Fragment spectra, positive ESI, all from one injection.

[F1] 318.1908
95.0853|8 <C7H11+>
97.0647|44 <C6H9O+>
99.0440|100 <C5H7O2+>
101.0598|14 <C5H9O2+>
109.0647|4 <C7H9O+>
109.1009|4 <C8H13+>
113.0596|7 <C6H9O2+>
115.0755|33 <C6H11O2+>
123.0806|7 <C8H11O+>
125.0596|6 <C7H9O2+>
137.0970|5 <C9H13O+>
141.0915|6 <C8H13O2+>
145.0493|5 <C6H9O4+>
157.0862|34 <C8H13O3+>
169.0865|5 <C9H13O3+>
318.1863|7
Call: Ion formula C15H28NO6+; adduct and structure open. It comes off at 0.7 min.

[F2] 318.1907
95.0855|5 <C7H11+>
97.0648|48 <C6H9O+>
99.0440|100 <C5H7O2+>
101.0597|16 <C5H9O2+>
109.0648|5 <C7H9O+>
111.0439|4 <C6H7O2+>
111.0805|4 <C7H11O+>
113.0599|12 <C6H9O2+>
115.0754|34 <C6H11O2+>
123.0804|9 <C8H11O+>
127.0757|6 <C7H11O2+>
137.0960|4 <C9H13O+>
141.0911|9 <C8H13O2+>
145.0496|4 <C6H9O4+>
157.0861|41 <C8H13O3+>
169.0862|5 <C9H13O3+>
Call: Ion C15H28NO6+, likely [M+NH4]+ of C15H24O6; structure open. It comes off at 0.9 min.

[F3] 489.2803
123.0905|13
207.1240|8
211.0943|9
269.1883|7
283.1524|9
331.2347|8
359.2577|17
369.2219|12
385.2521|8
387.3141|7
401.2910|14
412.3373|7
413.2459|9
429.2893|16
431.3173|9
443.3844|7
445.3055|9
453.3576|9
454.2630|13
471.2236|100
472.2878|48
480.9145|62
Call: No confident match or formula. It comes off at 0.9 min.

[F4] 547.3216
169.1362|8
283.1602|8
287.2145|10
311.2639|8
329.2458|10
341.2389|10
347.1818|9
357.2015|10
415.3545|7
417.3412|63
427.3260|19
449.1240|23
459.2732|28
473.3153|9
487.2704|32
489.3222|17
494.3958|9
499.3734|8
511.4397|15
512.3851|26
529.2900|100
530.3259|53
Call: Unassigned. It comes off at 1.2 min.

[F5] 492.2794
95.0855|16 <C7H11+>
97.0648|79 <C6H9O+>
99.0440|100 <C5H7O2+>
101.0598|34 <C5H9O2+>
109.1013|10 <C8H13+>
111.0803|35 <C7H11O+>
113.0597|45 <C6H9O2+>
115.0754|48 <C6H11O2+>
121.1010|8 <C9H13+>
123.0806|36 <C8H11O+>
125.0602|12 <C7H9O2+>
131.0704|46 <C6H11O3+>
139.0764|8 <C8H11O2+>
139.9981|7
141.0551|8 <C7H9O3+>
141.0924|13
142.0988|8
143.0706|9 <C7H11O3+>
157.0864|22 <C8H13O3+>
193.8878|7
262.8760|7
441.1800|6
Call: Ion formula C23H42NO10+; adduct and structure open. It comes off at 1.4 min.

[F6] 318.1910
95.0851|7 <C7H11+>
97.0647|48 <C6H9O+>
99.0440|100 <C5H7O2+>
101.0597|17 <C5H9O2+>
109.0648|5 <C7H9O+>
111.0439|4 <C6H7O2+>
113.0597|13 <C6H9O2+>
115.0755|34 <C6H11O2+>
123.0807|9 <C8H11O+>
125.0600|5 <C7H9O2+>
141.0914|7 <C8H13O2+>
143.0704|4 <C7H11O3+>
145.0501|7 <C6H9O4+>
157.0861|38 <C8H13O3+>
169.0857|6 <C9H13O3+>
203.0927|5 <C9H15O5+>
Call: Ion formula C15H28NO6+; adduct and structure open. It comes off at 1.4 min.

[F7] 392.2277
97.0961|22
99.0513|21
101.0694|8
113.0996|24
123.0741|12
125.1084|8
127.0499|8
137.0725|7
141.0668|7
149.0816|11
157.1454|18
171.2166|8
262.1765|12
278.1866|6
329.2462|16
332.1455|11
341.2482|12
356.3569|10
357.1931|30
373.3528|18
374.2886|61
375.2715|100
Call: Not annotated. It comes off at 1.5 min.

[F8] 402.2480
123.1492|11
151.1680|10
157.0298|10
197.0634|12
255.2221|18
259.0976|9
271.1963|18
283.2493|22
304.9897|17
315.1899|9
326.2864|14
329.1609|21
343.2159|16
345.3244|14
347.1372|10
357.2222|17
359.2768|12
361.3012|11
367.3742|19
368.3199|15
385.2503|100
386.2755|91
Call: No confident match or formula. It comes off at 1.5 min.

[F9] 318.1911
95.0851|6 <C7H11+>
97.0647|45 <C6H9O+>
99.0440|100 <C5H7O2+>
101.0598|13 <C5H9O2+>
109.0646|6 <C7H9O+>
111.0446|5 <C6H7O2+>
113.0596|9 <C6H9O2+>
115.0754|35 <C6H11O2+>
123.0809|8 <C8H11O+>
127.0755|5 <C7H11O2+>
137.0968|5 <C9H13O+>
141.0913|6 <C8H13O2+>
145.0499|6 <C6H9O4+>
157.0862|42 <C8H13O3+>
169.0861|5 <C9H13O3+>
Call: Ion C15H28NO6+, likely [M+NH4]+ of C15H24O6; structure open. It comes off at 1.8 min.

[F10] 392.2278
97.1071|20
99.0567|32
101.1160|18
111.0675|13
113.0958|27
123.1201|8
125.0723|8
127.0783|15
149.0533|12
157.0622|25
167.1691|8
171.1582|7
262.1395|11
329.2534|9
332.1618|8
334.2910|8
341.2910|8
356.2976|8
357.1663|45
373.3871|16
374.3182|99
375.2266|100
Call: No annotation. It comes off at 1.9 min.

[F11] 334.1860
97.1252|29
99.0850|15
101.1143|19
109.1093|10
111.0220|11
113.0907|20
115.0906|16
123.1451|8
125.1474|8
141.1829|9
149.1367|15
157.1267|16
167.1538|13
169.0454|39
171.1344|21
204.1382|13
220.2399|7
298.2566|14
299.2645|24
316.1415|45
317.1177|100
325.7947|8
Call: Not annotated. It comes off at 2.2 min.

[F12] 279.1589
95.0854|15 <C7H11+>
109.1012|24 <C8H13+>
111.0442|12 <C6H7O2+>
121.1012|19 <C9H13+>
123.0806|20 <C8H11O+>
123.1173|12 <C9H15+>
135.1169|11 <C10H15+>
137.0963|52 <C9H13O+>
139.1121|18 <C9H15O+>
149.0235|68 <C8H5O3+>
149.1327|13 <C11H17+>
151.1117|17 <C10H15O+>
163.1119|11 <C11H15O+>
177.1276|12 <C12H17O+>
191.1428|12 <C13H19O+ (C3H4O3 lost)>
193.1585|13 <C13H21O+ (C3H2O3 lost)>
219.1750|15
243.1386|13 <C16H19O2+ (2 H2O lost)>
261.1486|21 <C16H21O3+ (H2O lost)>
261.1855|19
261.2213|29
279.1583|100 <C16H23O4+ precursor>
Call: Ion C16H23O4+, likely [M+H]+ of C16H22O4; structure open. It comes off at 2.4 min.
Structure candidates for C16H22O4 [M+H]+, most likely first: Dibutyl phthalate, CCCCOC(=O)c1ccccc1C(=O)OCCCC 0.15 | Octyl hydrogen phthalate, CCCCCCCCOC(=O)c1ccccc1C(=O)O 0.04 | not listed 0.81

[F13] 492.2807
93.0699|9 <C7H9+>
95.0494|8 <C6H7O+>
95.0854|16 <C7H11+>
97.0648|77 <C6H9O+>
99.0440|100 <C5H7O2+>
101.0597|45 <C5H9O2+>
109.0657|12 <C7H9O+>
111.0806|31 <C7H11O+>
113.0598|47 <C6H9O2+>
115.0753|35 <C6H11O2+>
121.1015|11 <C9H13+>
123.0807|34 <C8H11O+>
125.0598|14 <C7H9O2+>
127.0754|9 <C7H11O2+>
131.0705|50 <C6H11O3+>
132.1018|13
137.0968|14 <C9H13O+>
139.0759|8 <C8H11O2+>
141.0915|17 <C8H13O2+>
142.0987|9
157.0865|19 <C8H13O3+>
362.2187|11 <C17H32NO7+>
Call: Ion formula C23H42NO10+; adduct and structure open. It comes off at 2.5 min.

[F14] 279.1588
109.1010|8 <C8H13+>
121.1017|8 <C9H13+>
123.0806|11 <C8H11O+>
135.0802|7 <C9H11O+>
137.0963|28 <C9H13O+>
139.1121|6 <C9H15O+>
149.0236|36 <C8H5O3+>
149.1328|7 <C11H17+>
151.1118|10 <C10H15O+>
177.1275|8 <C12H17O+>
191.1049|12
193.1589|7 <C13H21O+ (C3H2O3 lost)>
219.1012|7 <C13H15O3+ (C3H8O lost)>
219.1383|7 <C14H19O2+ (C2H4O2 lost)>
221.1160|9
233.1159|10
233.1526|7
261.1123|6
261.1488|11 <C16H21O3+ (H2O lost)>
261.1852|10
261.2216|14
279.1577|100 <C16H23O4+ precursor>
Call: Ion formula C16H23O4+; adduct and structure open. It comes off at 2.6 min.
Structure candidates for C16H22O4 [M+H]+, most likely first: Dibutyl phthalate, CCCCOC(=O)c1ccccc1C(=O)OCCCC 0.12 | Octyl hydrogen phthalate, CCCCCCCCOC(=O)c1ccccc1C(=O)O 0.03 | not listed 0.85

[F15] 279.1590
95.0854|8 <C7H11+>
109.1014|12 <C8H13+>
121.1011|8 <C9H13+>
123.0806|13 <C8H11O+>
135.1172|8 <C10H15+>
137.0964|32 <C9H13O+>
139.1119|8 <C9H15O+>
149.0235|42 <C8H5O3+>
149.1333|8 <C11H17+>
151.1120|10 <C10H15O+>
163.1123|7 <C11H15O+>
177.1284|6 <C12H17O+>
191.1051|13
191.1438|10 <C13H19O+ (C3H4O3 lost)>
219.1384|7 <C14H19O2+ (C2H4O2 lost)>
221.1161|9
243.1383|8 <C16H19O2+ (2 H2O lost)>
261.1121|10
261.1490|12 <C16H21O3+ (H2O lost)>
261.1843|11
261.2215|13
279.1581|100 <C16H23O4+ precursor>
Call: Ion C16H23O4+, likely [M+H]+ of C16H22O4; structure open. It comes off at 3.0 min.
Structure candidates for C16H22O4 [M+H]+, most likely first: Dibutyl phthalate, CCCCOC(=O)c1ccccc1C(=O)OCCCC 0.20 | not listed 0.80

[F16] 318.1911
95.0854|6 <C7H11+>
97.0647|41 <C6H9O+>
99.0440|100 <C5H7O2+>
101.0597|16 <C5H9O2+>
109.0652|6 <C7H9O+>
111.0441|4 <C6H7O2+>
113.0597|15 <C6H9O2+>
115.0754|33 <C6H11O2+>
123.0806|7 <C8H11O+>
125.0600|5 <C7H9O2+>
137.0963|6 <C9H13O+>
141.0915|6 <C8H13O2+>
143.0712|5 <C7H11O3+>
145.0499|5 <C6H9O4+>
157.0862|59 <C8H13O3+>
165.0916|5 <C10H13O2+>
169.0860|7 <C9H13O3+>
203.0920|5 <C9H15O5+>
301.1664|4
318.1894|23 <C15H28NO6+ precursor>
Call: Ion formula C15H28NO6+; adduct and structure open. It comes off at 3.0 min.

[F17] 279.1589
107.0855|7 <C8H11+>
109.1012|10 <C8H13+>
121.1010|9 <C9H13+>
123.0806|10 <C8H11O+>
123.1169|9 <C9H15+>
135.0803|7 <C9H11O+>
135.1170|9 <C10H15+>
137.0964|24 <C9H13O+>
139.1118|8 <C9H15O+>
149.0235|33 <C8H5O3+>
149.1331|7 <C11H17+>
151.1120|8 <C10H15O+>
191.1053|8
219.1021|8 <C13H15O3+ (C3H8O lost)>
221.1156|6
233.1545|8 <C15H21O2+ (CH2O2 lost)>
243.1391|11 <C16H19O2+ (2 H2O lost)>
261.1116|7
261.1483|10 <C16H21O3+ (H2O lost)>
261.1857|11
261.2227|13
279.1583|100 <C16H23O4+ precursor>
Call: Ion C16H23O4+, likely [M+H]+ of C16H22O4; structure open. It comes off at 3.2 min.
Structure candidates for C16H22O4 [M+H]+, most likely first: Dibutyl phthalate, CCCCOC(=O)c1ccccc1C(=O)OCCCC 0.17 | not listed 0.83

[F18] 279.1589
109.1012|13 <C8H13+>
111.0442|10 <C6H7O2+>
121.1014|10 <C9H13+>
123.0808|12 <C8H11O+>
123.1172|9 <C9H15+>
135.1171|8 <C10H15+>
137.0965|32 <C9H13O+>
139.1124|8 <C9H15O+>
149.0238|38 <C8H5O3+>
151.1117|10 <C10H15O+>
177.1277|9 <C12H17O+>
191.1055|11
193.1587|9 <C13H21O+ (C3H2O3 lost)>
221.1157|8
233.1167|8 <C14H17O3+ (C2H6O lost)>
233.1541|10 <C15H21O2+ (CH2O2 lost)>
243.1385|13 <C16H19O2+ (2 H2O lost)>
261.1115|9
261.1484|18 <C16H21O3+ (H2O lost)>
261.1854|16
261.2219|18
279.1581|100 <C16H23O4+ precursor>
Call: Ion C16H23O4+, likely [M+H]+ of C16H22O4; structure open. It comes off at 3.3 min.
Structure candidates for C16H22O4 [M+H]+, most likely first: Dibutyl phthalate, CCCCOC(=O)c1ccccc1C(=O)OCCCC 0.12 | not listed 0.88

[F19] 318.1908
97.0647|38 <C6H9O+>
99.0440|100 <C5H7O2+>
101.0596|15 <C5H9O2+>
109.0650|5 <C7H9O+>
111.0803|5 <C7H11O+>
113.0598|16 <C6H9O2+>
115.0755|29 <C6H11O2+>
123.0802|7 <C8H11O+>
125.0597|5 <C7H9O2+>
127.0757|5 <C7H11O2+>
137.0970|4 <C9H13O+>
141.0912|9 <C8H13O2+>
157.0861|37 <C8H13O3+>
165.0918|4 <C10H13O2+>
169.0861|7 <C9H13O3+>
203.0919|4 <C9H15O5+>
Call: Ion C15H28NO6+, likely [M+NH4]+ of C15H24O6; structure open. It comes off at 3.5 min.

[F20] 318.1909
95.0855|5 <C7H11+>
97.0647|43 <C6H9O+>
99.0440|100 <C5H7O2+>
101.0598|10 <C5H9O2+>
109.0645|6 <C7H9O+>
111.0808|6 <C7H11O+>
113.0597|40 <C6H9O2+>
115.0753|32 <C6H11O2+>
123.0814|8 <C8H11O+>
125.0589|5
127.0749|5 <C7H11O2+>
141.0911|7 <C8H13O2+>
145.0498|6 <C6H9O4+>
157.0860|30 <C8H13O3+>
Call: Ion C15H28NO6+, likely [M+NH4]+ of C15H24O6; structure open. It comes off at 3.7 min.

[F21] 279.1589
95.0856|9 <C7H11+>
107.0859|9 <C8H11+>
109.0650|10 <C7H9O+>
109.1012|16 <C8H13+>
121.1014|12 <C9H13+>
123.0806|15 <C8H11O+>
123.1168|12 <C9H15+>
135.1173|9 <C10H15+>
137.0965|39 <C9H13O+>
139.1119|12 <C9H15O+>
149.0236|65 <C8H5O3+>
151.1120|16 <C10H15O+>
177.1277|8 <C12H17O+>
191.1054|9
193.1587|9 <C13H21O+ (C3H2O3 lost)>
219.1021|8 <C13H15O3+ (C3H8O lost)>
243.1387|12 <C16H19O2+ (2 H2O lost)>
261.1128|9
261.1483|16 <C16H21O3+ (H2O lost)>
261.1857|14
261.2217|18
279.1578|100 <C16H23O4+ precursor>
Call: Ion formula C16H23O4+; adduct and structure open. Class: Benzene and substituted derivatives. It comes off at 3.8 min.

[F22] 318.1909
97.0647|47 <C6H9O+>
99.0440|100 <C5H7O2+>
101.0598|14 <C5H9O2+>
109.0648|7 <C7H9O+>
111.0806|5 <C7H11O+>
113.0598|18 <C6H9O2+>
115.0754|33 <C6H11O2+>
123.0803|5 <C8H11O+>
125.0599|7 <C7H9O2+>
127.0752|4 <C7H11O2+>
141.0907|7 <C8H13O2+>
145.0499|8 <C6H9O4+>
157.0861|41 <C8H13O3+>
169.0853|7 <C9H13O3+>
203.0910|5 <C9H15O5+>
Call: Ion C15H28NO6+, likely [M+NH4]+ of C15H24O6; structure open. It comes off at 4.0 min.

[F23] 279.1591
95.0851|8 <C7H11+>
109.1011|18 <C8H13+>
111.0441|8 <C6H7O2+>
121.1012|11 <C9H13+>
123.0806|18 <C8H11O+>
123.1173|10 <C9H15+>
135.1172|10 <C10H15+>
137.0964|36 <C9H13O+>
139.1120|11 <C9H15O+>
149.0236|66 <C8H5O3+>
149.1320|8 <C11H17+>
151.1124|13 <C10H15O+>
163.1123|10 <C11H15O+>
191.1435|10 <C13H19O+ (C3H4O3 lost)>
193.1589|8 <C13H21O+ (C3H2O3 lost)>
233.1534|11 <C15H21O2+ (CH2O2 lost)>
243.1377|8 <C16H19O2+ (2 H2O lost)>
243.2108|8
261.1481|17 <C16H21O3+ (H2O lost)>
261.1857|19
261.2224|22
279.1579|100 <C16H23O4+ precursor>
Call: Ion C16H23O4+, likely [M+H]+ of C16H22O4; structure open. Class: Benzene and substituted derivatives. It comes off at 4.1 min.
Structure candidates for C16H22O4 [M+H]+, most likely first: Dibutyl phthalate, CCCCOC(=O)c1ccccc1C(=O)OCCCC 0.30 | Diisobutyl phthalate, CC(C)COC(=O)c1ccccc1C(=O)OCC(C)C 0.07 | MEHP, CCCCC(CC)COC(=O)c1ccccc1C(=O)O 0.06 | Octyl hydrogen phthalate, CCCCCCCCOC(=O)c1ccccc1C(=O)O 0.05 | not listed 0.52

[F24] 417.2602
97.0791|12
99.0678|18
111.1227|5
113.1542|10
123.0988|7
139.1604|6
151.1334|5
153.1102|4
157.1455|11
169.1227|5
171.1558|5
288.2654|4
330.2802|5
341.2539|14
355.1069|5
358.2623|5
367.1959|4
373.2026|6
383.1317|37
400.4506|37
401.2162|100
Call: Unassigned. It comes off at 4.2 min.

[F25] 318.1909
97.0647|44 <C6H9O+>
99.0440|100 <C5H7O2+>
101.0597|12 <C5H9O2+>
109.0647|4 <C7H9O+>
111.0439|6 <C6H7O2+>
113.0596|12 <C6H9O2+>
115.0755|34 <C6H11O2+>
123.0804|10 <C8H11O+>
125.0599|4 <C7H9O2+>
141.0911|7 <C8H13O2+>
145.0501|6 <C6H9O4+>
157.0862|38 <C8H13O3+>
169.0860|7 <C9H13O3+>
Call: Ion formula C15H28NO6+; adduct and structure open. It comes off at 4.2 min.

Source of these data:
Source: Homo sapiens
Acquired on: LTQ Orbitrap Velos
Study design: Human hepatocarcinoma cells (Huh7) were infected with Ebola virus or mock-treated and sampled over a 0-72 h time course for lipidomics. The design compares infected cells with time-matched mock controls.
Preparation in this study: Lipids extracted from cell monolayers by chloroform/methanol (MPLEx); lipid phase analysed by LC-MS/MS on an LTQ Orbitrap Velos, positive mode.
Material: hepatocarcinoma cell line cells
Time: 48 h
Method: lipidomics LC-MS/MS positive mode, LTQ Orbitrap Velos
Extract: chloroform/methanol lipid phase (MPLEx)
Treatment: mock infection (no virus)
Dataset: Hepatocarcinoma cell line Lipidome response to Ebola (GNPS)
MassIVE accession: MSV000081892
